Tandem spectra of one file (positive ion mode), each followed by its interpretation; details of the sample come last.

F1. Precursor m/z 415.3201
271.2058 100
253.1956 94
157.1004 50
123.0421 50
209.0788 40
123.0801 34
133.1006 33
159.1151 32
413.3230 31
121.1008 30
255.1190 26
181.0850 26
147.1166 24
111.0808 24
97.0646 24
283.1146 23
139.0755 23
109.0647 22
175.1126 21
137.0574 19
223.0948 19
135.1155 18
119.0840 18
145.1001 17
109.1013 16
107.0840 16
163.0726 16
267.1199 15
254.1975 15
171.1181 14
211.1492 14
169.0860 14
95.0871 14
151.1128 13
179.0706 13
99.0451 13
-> Ion C27H43O3+, likely [M+H]+ of C27H42O3; structure open. Estimated probability 0.96. tR 6.2 min.
Chance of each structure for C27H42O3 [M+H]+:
diosgenin, CC1CCC2(OC1)OC1CC3C4CC=C5CC(O)CCC5(C)C4CCC3(C)C1C2C 0.20
Pseudodiosgenin, CC1=C(CCC(C)CO)OC2CC3C4CC=C5CC(O)CCC5(C)C4CCC3(C)C12 0.05
CC1CCC2(OC1)OC1CC3C4CC(O)C5CC=CCC5(C)C4CCC3(C)C1C2C 0.04
not listed 0.71
Annotated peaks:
97.0646 = C6H9O+
109.0647 = C7H9O+
109.1013 = C8H13+
111.0808 = C7H11O+
121.1008 = C9H13+
133.1006 = C10H13+
135.1155 = C10H15+
139.0755 = C8H11O2+
145.1001 = C11H13+
147.1166 = C11H15+
157.1004 = C12H13+
169.0860 = C9H13O3+
179.0706 = C10H11O3+
181.0850 = C10H13O3+
253.1956 = C19H25+
271.2058 = C19H27O+

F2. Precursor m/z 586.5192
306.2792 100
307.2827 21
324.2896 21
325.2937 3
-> Ion C38H68NO3+, likely [M+H]+ of C38H67NO3; structure open. Likely class: Fatty Acyls. Estimated probability 0.94. tR 8.2 min.
Chance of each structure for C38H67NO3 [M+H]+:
CCCCCC=CCC=CCCCCCCCC(=O)NCCOC(=O)CCCCCCCC=CCC=CCCCCC (in silico) 0.18
CCCCCC=CCC=CCCCCCCCC(=O)N(CCO)C(=O)CCCCCCCC=CCC=CCCCCC 0.04
not listed 0.78
Annotated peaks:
306.2792 = C20H36NO+
324.2896 = C20H38NO2+

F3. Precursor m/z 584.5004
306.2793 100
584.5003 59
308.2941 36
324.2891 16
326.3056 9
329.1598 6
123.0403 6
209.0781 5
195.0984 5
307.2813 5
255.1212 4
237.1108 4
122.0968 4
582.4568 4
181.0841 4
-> Composition C36H67NNaO3+; not identified further. This ion alone may not settle the call. Estimated probability 0.92. tR 8.8 min.
Annotated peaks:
123.0403 = C5H8NaO2+
195.0984 = C9H16NaO3+
306.2793 = C20H36NO+
308.2941 = C20H38NO+
324.2891 = C20H38NO2+
326.3056 = C20H40NO2+
584.5003 = C36H67NNaO3+ (precursor)

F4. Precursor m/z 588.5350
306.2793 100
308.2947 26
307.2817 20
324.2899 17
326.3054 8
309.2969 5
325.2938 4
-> Ion C38H70NO3+, likely [M+H]+ of C38H69NO3; structure open. Likely class: Fatty Acyls. Estimated probability 0.90. tR 8.8 min.
Chance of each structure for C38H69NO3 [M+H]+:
CCCCCC=CCC=CCCCCCCCC(=O)NCCOC(=O)CCCCCCCC=CCCCCCCCC (in silico) 0.19
not listed 0.81
Annotated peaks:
306.2793 = C20H36NO+
308.2947 = C20H38NO+
324.2899 = C20H38NO2+
326.3054 = C20H40NO2+

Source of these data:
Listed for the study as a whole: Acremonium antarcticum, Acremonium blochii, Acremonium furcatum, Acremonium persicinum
Mass spectrometer: impact HD
Preparation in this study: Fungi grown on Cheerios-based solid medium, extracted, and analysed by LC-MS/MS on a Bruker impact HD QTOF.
Medium: Cheerios-based medium
Material: fungal culture extract
Title: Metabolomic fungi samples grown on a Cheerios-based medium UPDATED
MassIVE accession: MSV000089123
